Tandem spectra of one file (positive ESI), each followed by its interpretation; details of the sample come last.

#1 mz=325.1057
x=93.0370 y=3540
x=133.0283 y=4700
x=137.0595 y=3467 C8H9O2+
x=165.0697 y=6274 C13H9+
x=176.0618 y=5039 C14H8+•
x=177.0695 y=3984 C14H9+
x=186.0309 y=3467 C11H6O3+•
x=193.0646 y=2747 C14H9O+
x=194.0724 y=6050 C14H10O+•
x=201.0544 y=5811 C12H9O3+
x=205.0645 y=8911 C15H9O+
x=221.0594 y=7344 C15H9O2+
x=222.0671 y=5762 C15H10O2+•
x=233.0592 y=5244 C16H9O2+
x=237.0906 y=2932 C16H13O2+
x=249.0541 y=4290 C16H9O3+
x=250.0620 y=5566 C16H10O3+•
x=265.0854 y=6558 C17H13O3+
x=292.0723 y=4897 C18H12O4+•
x=293.0803 y=7573 C18H13O4+
x=307.0959 y=10000 C19H15O4+
x=325.1061 y=4697 C19H17O5+ precursor
-> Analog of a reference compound (COC(=O)C1C(c2ccc(O)cc2)C(C(=O)O)C1c1ccc(O)cc1); mass difference -18.0106, -H2O. (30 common, 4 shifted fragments) That gives C19H17O5+. The formula is firmer than the structure. tR 7.4 min.

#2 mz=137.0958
x=55.0549 y=177
x=56.9373 y=203
x=66.0469 y=571
x=67.0548 y=1898 C5H7+
x=79.0548 y=754 C6H7+
x=81.0704 y=813 C6H9+
x=91.0546 y=1204 C7H7+
x=93.0702 y=334 C7H9+
x=94.0417 y=2378 C6H6O+•
x=95.0496 y=591 C6H7O+
x=95.0860 y=389 C7H11+
x=103.0543 y=190
x=107.0493 y=2725 C7H7O+
x=109.0651 y=242
x=109.1014 y=1860 C8H13+
x=110.0714 y=213
x=119.0857 y=1145 C9H11+
x=121.0649 y=641 C8H9O+
x=122.0362 y=2461
x=122.0727 y=7354 C8H10O+•
x=135.0805 y=384
x=137.0960 y=10000 C9H13O+ precursor
-> Ion C9H13O+, likely [M+H]+ of C9H12O; structure open. (p = 0.97). tR 7.7 min.
Chance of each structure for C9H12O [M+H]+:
Mesitol, Cc1cc(C)c(O)c(C)c1, p=14%
2,4,4-trimethylcyclohexa-2,5-dien-1-one, CC1=CC(C)(C)C=CC1=O, p=14%
2,3,6-Trimethylphenol, Cc1ccc(C)c(O)c1C, p=6%
3,4,5-trimethylphenol, Cc1cc(O)cc(C)c1C, p=5%
2,3,5-trimethylphenol, Cc1cc(C)c(C)c(O)c1, p=4%
none of these, p=57%

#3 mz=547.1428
x=65.0392 y=906 C5H5+
x=89.0390 y=643 C7H5+
x=91.0546 y=7207 C7H7+
x=118.0414 y=385
x=119.0492 y=5566 C8H7O+
x=129.0335 y=286
x=132.0206 y=612
x=133.0283 y=446 C8H5O2+
x=135.0439 y=315
x=136.0517 y=245
x=146.0360 y=387
x=147.0439 y=3711 C9H7O2+
x=149.0231 y=767 C8H5O3+
x=157.0395 y=502
x=164.0466 y=365
x=174.0307 y=267
x=175.0388 y=5786 C10H7O3+
x=179.0700 y=592 C10H11O3+
x=192.0416 y=360
x=193.0494 y=450 C10H9O4+
x=207.0649 y=10000 C11H11O4+
x=371.1122 y=1324 C20H19O7+
-> Ion C26H27O13+, likely [M+H]+ of C26H26O13; structure open. (p = 0.77). tR 7.6 min.

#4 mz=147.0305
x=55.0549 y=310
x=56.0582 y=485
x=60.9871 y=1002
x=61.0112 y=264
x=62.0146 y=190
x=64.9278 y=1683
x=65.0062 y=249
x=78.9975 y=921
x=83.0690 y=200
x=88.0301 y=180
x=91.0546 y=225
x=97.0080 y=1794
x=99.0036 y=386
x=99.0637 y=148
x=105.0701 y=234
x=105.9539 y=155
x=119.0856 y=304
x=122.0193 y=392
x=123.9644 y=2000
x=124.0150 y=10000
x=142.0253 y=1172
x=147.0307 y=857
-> No confident match or formula. tR 6.9 min.

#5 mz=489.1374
x=91.0546 y=2681 C7H7+
x=94.0416 y=1201 C6H6O+•
x=103.0544 y=840 C8H7+
x=115.0543 y=1199 C9H7+
x=122.0363 y=1808 C7H6O2+•
x=137.0595 y=10000 C8H9O2+
x=147.0439 y=1134 C9H7O2+
x=158.0362 y=837
x=161.0593 y=927 C10H9O2+
x=173.0593 y=1276 C11H9O2+
x=201.0543 y=6021 C12H9O3+
x=205.0647 y=1998 C15H9O+
x=222.0669 y=1000
x=234.0669 y=1349
x=250.0618 y=886
x=265.0849 y=1203
x=277.0856 y=1282 C18H13O3+
x=293.0802 y=953 C18H13O4+
x=305.0800 y=1273
x=307.0964 y=1415 C19H15O4+
x=325.1067 y=1238 C19H17O5+
x=337.1062 y=875
-> Ion C24H25O11+, likely [M+H]+ of C24H24O11; structure open. (p = 0.97). tR 7.4 min.
Chance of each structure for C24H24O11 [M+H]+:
COc1cc(C2Oc3c(OC)cc(C=CC(=O)OC(CC(=O)O)C(=O)O)cc3C2CO)ccc1O, p=55%
none of these, p=45%

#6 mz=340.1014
x=69.0340 y=144 C4H5O+
x=80.0500 y=1473 C5H6N+
x=85.0289 y=323 C4H5O2+
x=94.0292 y=158
x=94.0656 y=236 C6H8N+
x=97.0287 y=119 C5H5O2+
x=104.0497 y=544 C7H6N+
x=122.0601 y=457 C7H8NO+
x=123.0441 y=106 C7H7O2+
x=132.0443 y=1108 C8H6NO+
x=133.0521 y=125
x=149.0472 y=495
x=150.0549 y=2452 C8H8NO2+
x=176.0340 y=232
x=178.0497 y=10000 C9H8NO3+
x=218.0330 y=245
x=340.1024 y=182 C15H18NO8+ precursor
-> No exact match. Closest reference: Esculin, O=c1ccc2cc(OC3OC(CO)C(O)C(O)C3O)c(O)cc2o1 ([M+H]+ 341.0867), shifted by -0.9840 (+HN -O). (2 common, 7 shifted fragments) Formula C15H17NO8, [M+H]+. Probably O replaced by NH (such as acid to amide); the site is not known. The formula is firmer than the structure. tR 6.4 min.

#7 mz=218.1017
x=53.0028 y=128
x=55.9350 y=152
x=67.0547 y=141
x=69.0704 y=5986 C5H9+
x=70.0293 y=114
x=74.0242 y=385
x=81.0009 y=161
x=84.0812 y=495 C5H10N+
x=86.0242 y=237
x=86.0969 y=4021 C5H12N+
x=87.0081 y=700 C3H3O3+
x=98.0240 y=140
x=104.0345 y=4600 C3H6NO3+
x=112.0759 y=916 C6H10NO+
x=116.0343 y=995 C4H6NO3+
x=128.9509 y=138
x=130.0860 y=260
x=132.1018 y=106
x=154.0860 y=1370 C8H12NO2+
x=172.0965 y=10000 C8H14NO3+
x=176.9715 y=194
x=194.9823 y=101
-> Ion C9H16NO5+, likely [M+H]+ of C9H15NO5; structure open. (p = 1.00). tR 6.8 min.
Chance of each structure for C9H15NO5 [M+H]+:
2-[(2-carboxyacetyl)amino]-3-methylpentanoic acid, CCC(C)C(NC(=O)CC(=O)O)C(=O)O (in silico), p=19%
none of these, p=81%

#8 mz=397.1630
x=91.0546 y=2908 C7H7+
x=119.0493 y=1387 C8H7O+
x=122.0363 y=1885 C7H6O2+•
x=128.0621 y=1595 C10H8+•
x=129.0701 y=1757 C10H9+
x=137.0596 y=10000 C8H9O2+
x=151.0753 y=1917 C9H11O2+
x=161.0595 y=2345 C10H9O2+
x=171.0803 y=1552 C12H11O+
x=182.0726 y=1523 C13H10O+•
x=185.0960 y=1288 C13H13O+
x=197.0956 y=1959 C14H13O+
x=198.0673 y=3386 C13H10O2+•
x=199.0748 y=2371
x=213.0905 y=2930 C14H13O2+
x=225.0908 y=1685 C15H13O2+
x=243.1009 y=3452
x=273.1115 y=8848 C16H17O4+
x=307.0959 y=1769 C19H15O4+
x=354.1448 y=2328
x=379.1531 y=1256
x=397.1637 y=3684 C23H25O6+ precursor
-> The ion is C23H25O6+. (p = 0.98). tR 7.1 min.

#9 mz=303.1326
x=65.0392 y=364
x=68.9977 y=496 C3HO2+
x=79.0547 y=287
x=89.0391 y=347
x=92.0498 y=491 C6H6N+
x=94.0654 y=289
x=106.0654 y=406 C7H8N+
x=110.0603 y=1077 C6H8NO+
x=120.0445 y=2382 C7H6NO+
x=124.0757 y=379
x=134.0600 y=683 C8H8NO+
x=137.0233 y=721 C7H5O3+
x=140.0705 y=487 C7H10NO2+
x=141.0783 y=542
x=142.0861 y=1118 C7H12NO2+
x=153.0181 y=943 C7H5O4+
x=155.0491 y=285
x=162.0548 y=10000 C9H8NO2+
x=201.0543 y=543 C12H9O3+
x=229.0491 y=603 C13H9O4+
x=257.0439 y=312
x=261.1231 y=404 C14H17N2O3+
-> Best formula C16H18N2O4 as [M+H]+; not identified further. tR 6.7 min.

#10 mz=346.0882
x=56.9655 y=642
x=97.0600 y=378
x=97.9916 y=386
x=98.9758 y=750
x=103.9085 y=375
x=105.0337 y=871 C7H5O+
x=116.9858 y=450
x=133.0282 y=1829 C8H5O2+
x=150.0311 y=383
x=151.0385 y=368
x=160.0757 y=402 C10H10NO+
x=161.0231 y=634 C9H5O3+
x=184.0367 y=10000 C9H7NNaO2+
x=185.0417 y=7705 C6H10NaO5+
x=193.0496 y=1660 C10H9O4+
x=217.9520 y=985
x=222.8466 y=341
x=233.9839 y=456
x=277.2950 y=380
x=292.1104 y=361
x=325.2352 y=358
x=346.0889 y=5327 C15H17NNaO7+ precursor
-> Ion C15H17NNaO7+, likely [M+Na]+ of C15H17NO7; structure open. (p = 0.92). tR 6.8 min.

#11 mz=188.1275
x=55.0548 y=5830 C4H7+
x=56.9654 y=967
x=57.0704 y=1078 C4H9+
x=65.0061 y=1509
x=67.0547 y=2292 C5H7+
x=69.0704 y=1044 C5H9+
x=79.0547 y=6680 C6H7+
x=81.0702 y=2172 C6H9+
x=82.0655 y=2089 C5H8N+
x=83.0860 y=3506 C6H11+
x=84.0448 y=1231 C4H6NO+
x=84.9601 y=1847
x=91.0545 y=1444 C7H7+
x=97.1014 y=3508 C7H13+
x=107.0857 y=4011 C8H11+
x=124.0150 y=1555
x=124.1121 y=4792 C8H14N+
x=125.0962 y=4055 C8H13O+
x=135.0803 y=1987 C9H11O+
x=142.1226 y=1815 C8H16NO+
x=153.0909 y=2188 C9H13O2+
x=170.1173 y=10000 C9H16NO2+
-> Ion C9H18NO3+, likely [M+H]+ of C9H17NO3; structure open. (p = 0.92). tR 7.0 min.
Chance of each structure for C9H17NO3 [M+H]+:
9-amino-9-oxononanoic acid, NC(=O)CCCCCCCC(=O)O, p=32%
none of these, p=68%

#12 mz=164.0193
x=56.9654 y=135
x=62.9905 y=1982 CH3OS+
x=71.9908 y=1472 C2H2NS+
x=75.0268 y=145
x=76.0220 y=443 C2H6NS+
x=77.0061 y=2495 C2H5OS+
x=82.0142 y=813
x=100.0247 y=4001
x=104.0531 y=160
x=105.0371 y=10000 C4H9OS+
x=118.0350 y=1483
x=123.0403 y=392
x=136.0455 y=112
x=140.0297 y=127
x=141.0506 y=248
x=164.0195 y=514 C5H10NOS2+ precursor
-> Ion C5H10NOS2+, likely [M+H]+ of C5H9NOS2; structure open. (p = 0.98). tR 7.2 min.
Chance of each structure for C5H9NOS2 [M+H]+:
Iberin, C[S+]([O-])CCCN=C=S, p=61%
none of these, p=39%

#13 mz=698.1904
x=65.0392 y=414 C5H5+
x=76.0313 y=101
x=89.0390 y=281
x=91.0546 y=3716 C7H7+
x=117.0337 y=123
x=118.0413 y=109
x=119.0492 y=3787 C8H7O+
x=132.0206 y=248
x=135.0439 y=193
x=136.0518 y=127
x=145.0281 y=136
x=147.0439 y=2886 C9H7O2+
x=149.0231 y=337
x=157.0394 y=230
x=164.0466 y=154
x=175.0387 y=3364 C10H7O3+
x=179.0700 y=361
x=207.0648 y=10000 C11H11O4+
x=235.0599 y=120
x=277.0702 y=136
x=375.0700 y=210
-> Ion formula probably C30H36NO18+. (p = 0.75). tR 7.6 min.

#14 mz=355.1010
x=94.0417 y=222
x=105.0337 y=250
x=122.0364 y=840
x=133.0284 y=3699 C8H5O2+
x=137.0597 y=1277 C8H9O2+
x=149.0596 y=122 C9H9O2+
x=150.0310 y=610
x=162.0548 y=105
x=165.0544 y=342 C9H9O3+
x=178.0258 y=2415 C9H6O4+•
x=193.0493 y=10000 C10H9O4+
x=217.0987 y=170
x=217.1065 y=300
x=218.8679 y=107
-> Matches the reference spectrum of Scopolin. Formula C16H18O9, ion [M+H]+, structure COc1cc2ccc(=O)oc2cc1OC1OC(CO)C(O)C(O)C1O. The isomer Magnolioside (COc1cc2oc(=O)ccc2cc1OC1OC(CO)C(O)C(O)C1O) fits about as well. tR 6.0 min.

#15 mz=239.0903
x=53.0391 y=1082 C4H5+
x=55.9349 y=678
x=56.9654 y=1437
x=67.0548 y=812 C5H7+
x=77.0390 y=1359 C6H5+
x=79.0547 y=801 C6H7+
x=81.0702 y=714 C6H9+
x=84.9600 y=816
x=91.0546 y=5791 C7H7+
x=95.0495 y=10000 C6H7O+
x=100.0247 y=772
x=103.0242 y=881
x=105.0448 y=1207
x=117.0573 y=796
x=119.0492 y=4604 C8H7O+
x=130.0650 y=1962
x=137.0595 y=1107 C8H9O2+
x=147.0438 y=8447 C9H7O2+
x=179.0700 y=685 C10H11O3+
x=184.0200 y=1115
x=198.0010 y=1433
x=216.0113 y=892
-> Ion C12H15O5+, likely [M+H]+ of C12H14O5; structure open. (p = 0.96). tR 7.4 min.

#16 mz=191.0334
x=65.0392 y=2681
x=75.0234 y=1550
x=79.0547 y=1028
x=89.0390 y=3486 C7H5+
x=91.0546 y=1340 C7H7+
x=93.0339 y=430 C6H5O+
x=95.0495 y=749
x=107.0493 y=583 C7H7O+
x=111.0442 y=523
x=116.9662 y=436
x=117.0336 y=832 C8H5O+
x=135.0439 y=440 C8H7O2+
x=139.9819 y=260
x=140.0296 y=420
x=145.0283 y=507 C9H5O2+
x=146.0632 y=222
x=163.0387 y=1427 C9H7O3+
x=167.9768 y=279
x=168.0245 y=311
x=173.0343 y=1294
x=178.0259 y=586 C9H6O4+•
x=191.0336 y=10000 C10H7O4+ precursor
-> Ion C10H7O4+, likely [M+H]+ of C10H6O4; structure open. (p = 0.97). tR 5.7 min.

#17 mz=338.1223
x=97.0288 y=340
x=103.0545 y=407 C8H7+
x=117.0574 y=1017 C8H7N+•
x=130.0651 y=2402 C9H8N+
x=132.0442 y=314
x=132.0807 y=1245 C9H10N+
x=145.0521 y=1589 C9H7NO+•
x=146.0599 y=425 C9H8NO+
x=147.0676 y=674
x=148.0755 y=1687 C9H10NO+
x=157.0521 y=300
x=158.0713 y=431
x=160.0755 y=10000 C10H10NO+
x=174.0548 y=270
x=186.0915 y=276
x=188.0705 y=856 C11H10NO2+
x=198.0911 y=281
x=228.1016 y=417 C14H14NO2+
x=256.0960 y=504
x=274.1068 y=4329 C15H16NO4+
x=292.1179 y=518 C15H18NO5+
x=338.1225 y=595 C16H20NO7+ precursor
-> Ion C16H20NO7+, likely [M+H]+ of C16H19NO7; structure open. (p = 0.95). tR 6.5 min.
Chance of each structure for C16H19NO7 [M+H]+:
COc1cccc2[nH]cc(CC3(O)C(=O)OC(C(O)CO)C3O)c12, p=39%
COc1cccc2c1c(CC(=O)O)cn2C1OC(CO)C(O)C1O (in silico), p=3%
none of these, p=58%

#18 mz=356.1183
x=53.0393 y=638 C4H5+
x=55.0548 y=1641 C4H7+
x=57.0341 y=517 C3H5O+
x=61.0112 y=1727 C2H5S+
x=61.0290 y=473 C2H5O2+
x=67.0548 y=1031 C5H7+
x=69.0341 y=1980 C4H5O+
x=69.0704 y=3921 C5H9+
x=71.9908 y=1294 C2H2NS+
x=79.0547 y=3091 C6H7+
x=80.9832 y=1731 CH5S2+
x=81.0339 y=475 C5H5O+
x=81.0576 y=344
x=85.0289 y=3914 C4H5O2+
x=95.0496 y=377
x=96.0812 y=10000 C6H10N+
x=97.0287 y=1244 C5H5O2+
x=98.9757 y=486 H3O4S+
x=113.0421 y=1693 C6H9S+
x=146.0632 y=2196 C6H12NOS+
x=177.0060 y=374
x=194.0667 y=920
-> Ion C13H26NO6S2+, likely [M+H]+ of C13H25NO6S2; structure open. (p = 0.94). tR 6.6 min.
Chance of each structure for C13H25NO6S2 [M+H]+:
5-Methylthiopentyldesulfoglucosinolate, CSCCCCCC(=NO)SC1OC(CO)C(O)C(O)C1O, p=54%
C[S+]([O-])CCCCCC(=N)SC1OC(CO)C(O)C(O)C1O, p=4%
none of these, p=42%

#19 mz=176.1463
x=55.0549 y=2113 C4H7+
x=56.9654 y=817
x=61.0113 y=4744 C2H5S+
x=69.0704 y=10000 C5H9+
x=78.9976 y=2313
x=81.0010 y=518
x=84.9602 y=1873
x=97.0080 y=4592
x=106.9922 y=1969
x=120.0237 y=743
x=125.0025 y=5015
x=135.0665 y=495
x=138.0339 y=820
x=148.0184 y=908
x=158.0028 y=801
x=159.1200 y=3232 C9H19S+
x=161.0469 y=517
x=162.0072 y=326
x=165.9616 y=312
x=165.9668 y=324
x=166.0290 y=500
x=176.1467 y=3401 C9H22NS+ precursor
-> The ion is C9H22NS+. (p = 0.97). tR 7.8 min.

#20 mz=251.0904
x=56.9654 y=832
x=72.9376 y=445
x=77.0391 y=386
x=78.0468 y=512
x=84.9601 y=795
x=89.0390 y=7368 C7H5+
x=91.0547 y=828 C7H7+
x=95.0495 y=684 C6H7O+
x=117.0337 y=8760 C8H5O+
x=120.0809 y=803
x=134.0363 y=1428 C8H6O2+•
x=135.0440 y=603 C8H7O2+
x=145.0283 y=7568 C9H5O2+
x=149.0596 y=1759 C9H9O2+
x=162.0310 y=1725 C9H6O3+•
x=175.0389 y=400
x=176.9334 y=492
x=176.9803 y=1199
x=177.0544 y=10000 C10H9O3+
x=185.9278 y=443
x=204.9282 y=934
x=204.9373 y=392
-> Ion C13H15O5+, likely [M+H]+ of C13H14O5; structure open. Class: Cinnamic acids and derivatives. (p = 0.85). tR 6.9 min.
Chance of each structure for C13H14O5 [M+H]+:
COC(=O)C=Cc1ccc(OC(C)=O)c(OC)c1, p=6%
2-oxopropyl 3-(4-hydroxy-3-methoxyphenyl)prop-2-enoate, COc1cc(C=CC(=O)OCC(C)=O)ccc1O, p=4%
COc1cc(C=CC(=O)OCC2CO2)ccc1O, p=4%
none of these, p=86%

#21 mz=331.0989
x=54.0674 y=232
x=56.9653 y=318
x=66.0485 y=211
x=119.0191 y=1097
x=127.0004 y=233 C3H4NaO4+
x=131.0188 y=340
x=167.0192 y=243 C4H7O7+
x=167.0315 y=333 C6H8NaO4+
x=167.9014 y=221
x=187.0088 y=226 C3H7O9+
x=218.1497 y=504
x=218.1569 y=345
x=227.0527 y=311 C8H12NaO6+
x=244.2258 y=216
x=245.0990 y=1292 C9H18NaO6+
x=252.1445 y=228
x=271.0415 y=438
x=287.1096 y=2935 C11H20NaO7+
x=331.0994 y=10000 C12H20NaO9+ precursor
-> Ion C12H20NaO9+, likely [M+Na]+ of C12H20O9; structure open. (p = 0.93). tR 5.8 min.
Chance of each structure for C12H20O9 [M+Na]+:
CC(C)OC1OC(COC(=O)CC(=O)O)C(O)C(O)C1O (in silico), p=11%
CCCOC1OC(COC(=O)CC(=O)O)C(O)C(O)C1O (in silico), p=6%
none of these, p=83%

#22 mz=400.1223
x=60.0450 y=843 C2H6NO+
x=65.0392 y=548 C5H5+
x=89.0389 y=363
x=91.0546 y=4692 C7H7+
x=96.9592 y=163
x=104.0261 y=268
x=107.0492 y=242
x=119.0493 y=3911 C8H7O+
x=129.0334 y=213
x=132.0205 y=508
x=136.0518 y=249
x=146.0361 y=197
x=147.0438 y=3333 C9H7O2+
x=149.0235 y=314
x=164.0465 y=222
x=166.9441 y=166
x=175.0387 y=4297 C10H7O3+
x=179.0702 y=611 C10H11O3+
x=207.0649 y=10000 C11H11O4+
x=265.1790 y=173
x=311.1780 y=202
x=329.6713 y=172
-> Ion formula probably C17H22NO10+. (p = 0.87). tR 7.7 min.

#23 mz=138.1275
x=55.0548 y=619 C4H7+
x=55.9350 y=6953
x=56.0502 y=479 C3H6N+
x=67.0548 y=635 C5H7+
x=69.0703 y=515 C5H9+
x=79.0547 y=1764 C6H7+
x=81.0579 y=493
x=81.0704 y=610 C6H9+
x=82.0656 y=1565 C5H8N+
x=83.0734 y=612
x=88.9689 y=425
x=91.0545 y=414
x=93.0703 y=1691 C7H9+
x=95.0496 y=372
x=95.0859 y=629 C7H11+
x=96.0811 y=10000 C6H10N+
x=97.0890 y=407
x=110.0602 y=586
x=114.9715 y=742
x=121.1012 y=445 C9H13+
x=128.9507 y=3894
x=138.1276 y=9082 C9H16N+ precursor
-> The ion is C9H16N+. Possibly formed in the source. (p = 0.98). tR 5.9 min.

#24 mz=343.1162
x=115.0544 y=2676 C9H7+
x=122.0364 y=2030 C7H6O2+•
x=137.0596 y=6709 C8H9O2+
x=165.0695 y=5449 C13H9+
x=176.0619 y=3962 C14H8+•
x=177.0696 y=2886 C14H9+
x=193.0644 y=2598 C14H9O+
x=194.0724 y=6055 C14H10O+•
x=201.0542 y=3904 C12H9O3+
x=205.0645 y=10000 C15H9O+
x=221.0592 y=5874 C15H9O2+
x=222.0671 y=6836 C15H10O2+•
x=233.0592 y=5483 C16H9O2+
x=237.0907 y=4446 C16H13O2+
x=249.0545 y=3440 C16H9O3+
x=250.0618 y=5488
x=265.0852 y=7812
x=292.0718 y=2861
x=293.0801 y=7646
x=297.1118 y=2200 C18H17O4+
x=307.0958 y=6938 C19H15O4+
x=325.1060 y=4119
-> Ion C19H19O6+, likely [M+H]+ of C19H18O6; structure open. (p = 0.96). tR 7.3 min.
Chance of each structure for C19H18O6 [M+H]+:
Decarboxylated 8,5'-diferulic acid, COc1cc(C=Cc2cc(C=CC(=O)O)cc(OC)c2O)ccc1O, p=6%
COc1cc(C=Cc2cc(O)c(OC)cc2C=CC(=O)O)ccc1O, p=6%
none of these, p=88%

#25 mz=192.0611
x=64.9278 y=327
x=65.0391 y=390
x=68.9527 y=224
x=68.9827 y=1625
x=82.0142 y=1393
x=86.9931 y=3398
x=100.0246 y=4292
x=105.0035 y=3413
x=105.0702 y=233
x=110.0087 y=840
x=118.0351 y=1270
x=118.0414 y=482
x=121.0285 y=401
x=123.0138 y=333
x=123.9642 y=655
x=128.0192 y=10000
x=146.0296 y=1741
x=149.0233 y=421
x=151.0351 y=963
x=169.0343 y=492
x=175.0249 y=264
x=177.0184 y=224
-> No annotation. tR 6.3 min.

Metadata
Sample origin: Arabidopsis thaliana
Mass spectrometer: Q Exactive
Genotype: wild type (Col)
Treatment: wounding
Material: leaves
Setting: far-red enriched light
Method: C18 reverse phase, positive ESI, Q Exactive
Time: 1 h after wounding
Extract: methanol-water (1:1)
Study: Athaliana WT mutant 0-6h positive mode
Accession: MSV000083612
